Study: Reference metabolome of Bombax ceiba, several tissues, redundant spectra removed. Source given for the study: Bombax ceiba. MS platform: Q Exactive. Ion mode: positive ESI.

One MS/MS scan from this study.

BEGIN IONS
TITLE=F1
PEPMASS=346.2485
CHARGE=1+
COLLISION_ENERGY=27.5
72.0814 5 C4H10N+
103.0544 11 C8H7+
105.0339 3
112.1121 3 C7H14N+
128.1069 9
131.0490 100 C9H7O+
132.0523 3
142.1225 6 C8H16NO+
188.1067 77 C12H14NO+ (loss of C8H18N2O)
346.2483 73 precursor
END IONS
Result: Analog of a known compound (NCCCCNCCCNC(=O)C=Cc1ccccc1); mass difference +70.0419, +C4H6O. That gives C20H31N3O2 ([M+H]+). The scaffold is a hypothesis.
